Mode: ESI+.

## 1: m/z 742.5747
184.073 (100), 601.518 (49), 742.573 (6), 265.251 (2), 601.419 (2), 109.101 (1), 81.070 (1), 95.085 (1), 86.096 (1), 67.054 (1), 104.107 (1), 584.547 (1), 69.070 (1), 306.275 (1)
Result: [M+H]+ of PC O-34:3, C42H80NO7P (rule-based lipid annotation).
Peak formulas, by exact mass: 742.573 precursor; 601.518 C39H69O4+; 184.073 C5H15NO4P+

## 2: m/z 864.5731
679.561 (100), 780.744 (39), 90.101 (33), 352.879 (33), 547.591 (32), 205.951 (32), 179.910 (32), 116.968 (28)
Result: phosphatidylserine; PS 42:6; C48H82NO10P; [M+H]+.

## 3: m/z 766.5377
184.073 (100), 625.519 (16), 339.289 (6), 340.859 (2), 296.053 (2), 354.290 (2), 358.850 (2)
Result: Composition C43H77NO8P+; not identified further. Likely class: Glycerophospholipids. Confidence 1.00.
Peak formulas, by exact mass: 625.519 C41H69O4+; 339.289 C21H39O3+; 184.073 C5H15NO4P+

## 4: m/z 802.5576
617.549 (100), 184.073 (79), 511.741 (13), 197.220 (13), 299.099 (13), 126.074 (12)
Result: phosphatidylserine; PS 37:2; C43H80NO10P; [M+H]+.
Peak formulas, by exact mass: 617.549 C40H73O4+; 299.099 C13H17NO7+•

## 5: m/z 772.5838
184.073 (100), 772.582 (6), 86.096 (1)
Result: C43H83NO8P+; most likely C43H82NO8P as [M+H]+. No structure assigned. Likely class: Glycerophospholipids. Confidence 0.91.
Peak formulas, by exact mass: 772.582 precursor; 184.073 C5H15NO4P+

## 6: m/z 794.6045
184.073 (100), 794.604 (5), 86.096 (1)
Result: C46H85NO7P+; most likely C46H84NO7P as [M+H]+. No structure assigned. Likely class: Glycerophospholipids. Confidence 0.94.
Peak formulas, by exact mass: 794.604 precursor; 184.073 C5H15NO4P+

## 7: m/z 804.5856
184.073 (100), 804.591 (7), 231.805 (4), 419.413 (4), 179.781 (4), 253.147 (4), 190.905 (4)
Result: Formula only (level 4): ion C47H83NO7P+; adduct uncertain.
Peak formulas, by exact mass: 804.591 precursor; 184.073 C5H15NO4P+

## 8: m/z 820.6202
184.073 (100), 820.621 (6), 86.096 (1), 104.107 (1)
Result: C48H87NO7P+; most likely C48H86NO7P as [M+H]+. No structure assigned. Likely class: Glycerophospholipids. Confidence 0.93.
Peak formulas, by exact mass: 820.621 precursor; 184.073 C5H15NO4P+

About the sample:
Organism: Homo sapiens
Acquired on: Thermo Q Exactive Orbitrap
Study design: Lipidomics of CWR22res prostate cancer cells comparing empty-vector control with THEM6 overexpression. Part of a study of how THEM6 shapes lipid remodelling, especially ether lipids, in castration-resistant prostate cancer. Each line was run in three biological replicates with three injection sets.
Genotype: THEM6 overexpression
Material: prostate cancer cells
Extract: butanol-methanol 1:1
Strain: CWR22res
Sample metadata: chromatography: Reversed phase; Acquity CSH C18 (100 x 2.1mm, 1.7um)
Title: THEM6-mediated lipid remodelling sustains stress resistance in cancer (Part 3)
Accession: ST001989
